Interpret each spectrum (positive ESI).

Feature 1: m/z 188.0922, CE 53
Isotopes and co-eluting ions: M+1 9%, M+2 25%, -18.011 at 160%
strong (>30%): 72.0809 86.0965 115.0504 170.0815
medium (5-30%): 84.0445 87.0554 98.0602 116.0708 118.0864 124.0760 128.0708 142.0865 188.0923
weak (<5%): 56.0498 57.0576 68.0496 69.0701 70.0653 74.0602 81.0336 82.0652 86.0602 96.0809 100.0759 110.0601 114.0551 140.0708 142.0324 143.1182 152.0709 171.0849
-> Main product ions: 170.0815 C8H12NO3+, 86.0965 C5H12N+, 84.0445 C4H6NO+, 72.0809 C4H10N+. The ion is C8H14NO4+. Class: Carboxylic acids and derivatives. RT = 475 s

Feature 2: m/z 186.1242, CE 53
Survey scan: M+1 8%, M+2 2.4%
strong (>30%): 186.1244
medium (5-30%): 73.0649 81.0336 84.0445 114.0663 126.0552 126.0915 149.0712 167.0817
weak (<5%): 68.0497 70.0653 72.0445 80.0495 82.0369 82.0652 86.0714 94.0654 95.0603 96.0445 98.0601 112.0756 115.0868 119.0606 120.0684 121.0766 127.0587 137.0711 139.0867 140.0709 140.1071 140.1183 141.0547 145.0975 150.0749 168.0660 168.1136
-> Assigned ions: 126.0915 C7H12NO+, 126.0552 C6H8NO2+, 114.0663 C4H8N3O+, 84.0445 C4H6NO+, 81.0336 C5H5O+, 73.0649 C4H9O+. The ion is C8H16N3O2+. RT = 479 s

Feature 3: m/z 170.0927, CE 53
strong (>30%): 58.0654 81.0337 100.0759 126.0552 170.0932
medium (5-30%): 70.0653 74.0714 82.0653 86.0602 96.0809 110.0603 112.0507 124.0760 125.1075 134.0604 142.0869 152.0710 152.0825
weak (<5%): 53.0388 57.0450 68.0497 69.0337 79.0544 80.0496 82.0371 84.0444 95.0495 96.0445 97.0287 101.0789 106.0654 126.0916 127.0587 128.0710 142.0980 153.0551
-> Fragments: 126.0552 C6H8NO2+, 100.0759 C5H10NO+, 58.0654 C3H8N+. Likely formula C7H11N3O2 ([M+H]+, ion C7H12N3O2+). RT = 472 s

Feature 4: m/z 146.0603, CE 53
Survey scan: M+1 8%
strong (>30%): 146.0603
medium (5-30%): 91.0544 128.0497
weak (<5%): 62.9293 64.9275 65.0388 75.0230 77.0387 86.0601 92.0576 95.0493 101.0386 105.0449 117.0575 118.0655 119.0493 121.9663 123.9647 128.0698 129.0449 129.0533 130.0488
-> Main product ions: 128.0497 C9H6N+, 119.0493 C8H7O+, 118.0655 C8H8N+, 91.0544 C7H7+. The ion is C9H8NO+. Possibly formed in the source. RT = 479 s

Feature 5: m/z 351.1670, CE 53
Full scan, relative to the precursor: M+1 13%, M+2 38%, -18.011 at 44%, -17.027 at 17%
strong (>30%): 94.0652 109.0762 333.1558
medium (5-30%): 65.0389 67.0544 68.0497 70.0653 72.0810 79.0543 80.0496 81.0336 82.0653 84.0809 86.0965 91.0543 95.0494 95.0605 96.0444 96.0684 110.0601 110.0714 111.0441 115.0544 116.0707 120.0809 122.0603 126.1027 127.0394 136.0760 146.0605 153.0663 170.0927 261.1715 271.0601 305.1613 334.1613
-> Peaks explained: 333.1558 C16H21N4O4+, 94.0652 C6H8N+. Formula only (level 4): C16H22N4O5, [M+H]+. RT = 469 s

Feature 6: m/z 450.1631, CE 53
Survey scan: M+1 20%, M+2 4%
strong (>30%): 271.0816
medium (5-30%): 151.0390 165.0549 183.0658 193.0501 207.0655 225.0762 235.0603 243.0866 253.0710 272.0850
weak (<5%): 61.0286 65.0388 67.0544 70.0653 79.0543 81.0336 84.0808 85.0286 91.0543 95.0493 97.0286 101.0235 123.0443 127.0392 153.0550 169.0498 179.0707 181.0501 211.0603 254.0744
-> Formula only (level 4): C18H24O12, [M+NH4]+. RT = 477 s

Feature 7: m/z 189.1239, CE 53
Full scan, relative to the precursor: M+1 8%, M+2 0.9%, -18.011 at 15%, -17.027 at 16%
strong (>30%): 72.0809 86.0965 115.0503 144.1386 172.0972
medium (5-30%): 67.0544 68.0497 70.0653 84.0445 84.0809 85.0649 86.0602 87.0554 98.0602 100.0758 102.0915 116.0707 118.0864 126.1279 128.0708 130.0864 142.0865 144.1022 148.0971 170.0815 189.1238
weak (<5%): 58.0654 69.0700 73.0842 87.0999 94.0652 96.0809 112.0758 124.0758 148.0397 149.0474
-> Assigned ions: 172.0972 C8H14NO3+, 86.0965 C5H12N+, 72.0809 C4H10N+. The ion is C8H17N2O3+. RT = 475 s

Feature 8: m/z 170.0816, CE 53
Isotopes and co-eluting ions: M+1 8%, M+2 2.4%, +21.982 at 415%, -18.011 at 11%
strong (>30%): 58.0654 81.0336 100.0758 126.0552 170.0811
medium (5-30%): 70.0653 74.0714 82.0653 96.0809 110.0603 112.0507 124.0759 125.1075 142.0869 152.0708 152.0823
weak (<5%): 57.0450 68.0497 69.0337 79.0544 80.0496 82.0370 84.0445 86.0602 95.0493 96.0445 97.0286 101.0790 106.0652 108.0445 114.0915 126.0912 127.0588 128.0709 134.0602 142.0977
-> Peaks explained: 152.0708 C8H10NO2+, 126.0552 C6H8NO2+, 124.0759 C7H10NO+, 100.0758 C5H10NO+, 81.0336 C5H5O+, 58.0654 C3H8N+. Ion formula probably C8H12NO3+. RT = 471 s

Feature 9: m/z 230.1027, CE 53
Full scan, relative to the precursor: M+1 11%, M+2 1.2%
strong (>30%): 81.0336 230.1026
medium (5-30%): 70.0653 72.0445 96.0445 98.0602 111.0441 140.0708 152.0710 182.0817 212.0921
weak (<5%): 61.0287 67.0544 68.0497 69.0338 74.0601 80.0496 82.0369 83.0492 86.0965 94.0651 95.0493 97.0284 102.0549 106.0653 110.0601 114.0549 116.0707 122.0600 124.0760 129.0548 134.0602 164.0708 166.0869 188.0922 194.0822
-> Peaks explained: 81.0336 C5H5O+, 70.0653 C4H8N+. The ion is C10H16NO5+. RT = 480 s

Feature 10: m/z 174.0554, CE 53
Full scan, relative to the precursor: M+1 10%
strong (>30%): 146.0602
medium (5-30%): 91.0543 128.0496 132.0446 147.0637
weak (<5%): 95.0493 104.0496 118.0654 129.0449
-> The ion is C10H8NO2+. RT = 479 s

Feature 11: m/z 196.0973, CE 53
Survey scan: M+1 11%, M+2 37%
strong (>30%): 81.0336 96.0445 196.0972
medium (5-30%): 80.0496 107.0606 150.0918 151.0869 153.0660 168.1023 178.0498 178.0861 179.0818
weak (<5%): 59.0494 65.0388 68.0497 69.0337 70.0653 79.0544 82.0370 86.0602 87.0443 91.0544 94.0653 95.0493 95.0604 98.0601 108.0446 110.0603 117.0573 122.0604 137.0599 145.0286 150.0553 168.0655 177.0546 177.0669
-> The ion is C10H14NO3+. RT = 471 s

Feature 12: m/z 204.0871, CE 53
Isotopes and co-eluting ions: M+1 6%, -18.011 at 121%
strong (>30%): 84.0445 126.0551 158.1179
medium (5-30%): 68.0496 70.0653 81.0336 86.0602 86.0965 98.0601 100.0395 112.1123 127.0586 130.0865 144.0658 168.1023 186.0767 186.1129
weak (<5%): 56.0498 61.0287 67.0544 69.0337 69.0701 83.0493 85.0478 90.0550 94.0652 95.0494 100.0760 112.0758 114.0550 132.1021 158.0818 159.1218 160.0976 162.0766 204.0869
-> The ion is C8H14NO5+. RT = 487 s.
Chance of each structure: N-acetylglucosamine, CC(=O)NC1C(O)OC(CO)C(O)C1O as [M+H-H2O]+ (21%) | CC1=NC2C(O1)OC(CO)C(O)C2O as [M+H]+ (7%) | CC(=O)NC1C2OCC(O2)C(O)C1O as [M+H]+ (6%) | 2-Acetamidoglucal, CC(=O)NC1=COC(CO)C(O)C1O as [M+H]+ (3%) | not listed (63%)

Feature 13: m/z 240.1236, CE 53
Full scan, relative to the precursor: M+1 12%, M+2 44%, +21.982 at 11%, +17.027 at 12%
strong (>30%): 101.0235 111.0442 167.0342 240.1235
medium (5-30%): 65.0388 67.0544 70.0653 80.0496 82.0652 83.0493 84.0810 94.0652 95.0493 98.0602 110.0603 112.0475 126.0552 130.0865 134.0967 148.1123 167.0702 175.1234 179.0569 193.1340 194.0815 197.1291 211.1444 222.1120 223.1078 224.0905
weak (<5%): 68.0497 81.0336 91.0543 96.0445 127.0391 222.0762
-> Main product ions: 167.0342 C8H7O4+, 111.0442 C6H7O2+. Likely formula C12H17NO4 ([M+H]+, ion C12H18NO4+). RT = 484 s

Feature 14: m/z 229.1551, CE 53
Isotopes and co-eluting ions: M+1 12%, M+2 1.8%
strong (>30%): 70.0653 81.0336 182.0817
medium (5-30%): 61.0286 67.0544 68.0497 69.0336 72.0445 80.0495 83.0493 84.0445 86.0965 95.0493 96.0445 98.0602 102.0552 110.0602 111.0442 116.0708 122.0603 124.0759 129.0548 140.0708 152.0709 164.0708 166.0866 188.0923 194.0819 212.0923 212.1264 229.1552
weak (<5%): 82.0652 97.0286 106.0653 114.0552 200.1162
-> Fragments: 140.0708 C7H10NO2+, 96.0445 C5H6NO+, 81.0336 C5H5O+, 70.0653 C4H8N+. Ion formula probably C11H21N2O3+. RT = 472 s

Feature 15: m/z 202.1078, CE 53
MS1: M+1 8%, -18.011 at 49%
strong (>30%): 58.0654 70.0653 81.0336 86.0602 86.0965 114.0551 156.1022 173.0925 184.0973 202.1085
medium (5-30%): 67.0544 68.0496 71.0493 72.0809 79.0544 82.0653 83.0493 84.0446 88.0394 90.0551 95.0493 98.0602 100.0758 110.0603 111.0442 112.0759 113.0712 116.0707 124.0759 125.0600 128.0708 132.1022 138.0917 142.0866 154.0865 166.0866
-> Fragments: 184.0973 C9H14NO3+, 86.0965 C5H12N+. The ion is C9H16NO4+. RT = 486 s

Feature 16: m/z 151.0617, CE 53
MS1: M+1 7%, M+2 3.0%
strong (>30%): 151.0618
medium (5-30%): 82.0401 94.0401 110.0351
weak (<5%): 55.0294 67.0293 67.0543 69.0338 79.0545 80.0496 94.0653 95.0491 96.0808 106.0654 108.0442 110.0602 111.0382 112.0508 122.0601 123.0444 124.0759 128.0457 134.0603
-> Fragments: 110.0351 C4H4N3O+, 82.0401 C3H4N3+. The ion is C6H7N4O+. RT = 475 s

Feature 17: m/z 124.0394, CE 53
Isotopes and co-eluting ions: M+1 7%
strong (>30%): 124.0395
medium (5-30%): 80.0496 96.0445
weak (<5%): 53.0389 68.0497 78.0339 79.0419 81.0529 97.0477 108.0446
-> Losses: CO (carbon monoxide) to 96.0445, CO2 (carbon dioxide) to 80.0496, CH2O2 (formic acid (or H2O + CO)) to 78.0339. Putatively nicotinic acid (C6H5NO2, [M+H]+): O=C(O)c1cccnc1 Alternative with the same formula: Isonicotinic acid (O=C(O)c1ccncc1). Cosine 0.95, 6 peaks. RT = 475 s

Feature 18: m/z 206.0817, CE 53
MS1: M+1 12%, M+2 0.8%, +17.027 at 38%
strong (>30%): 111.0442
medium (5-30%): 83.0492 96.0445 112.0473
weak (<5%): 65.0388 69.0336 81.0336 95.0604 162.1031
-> Peaks explained: 111.0442 C6H7O2+, 83.0492 C5H7O+. The ion is C11H12NO3+. RT = 480 s

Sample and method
Study organism: Mus musculus
Instrument: Thermo Q Exactive Orbitrap
This injection: material: Feces; chromatography: HILIC; Merck SeQuant ZIC-pHILIC (150 x 2.1mm,5um)
Study: Human to mouse microbiota transfer model demonstrates disease-modifying effects of the short-chain fatty acid biotherapy modified microbiota
Accession: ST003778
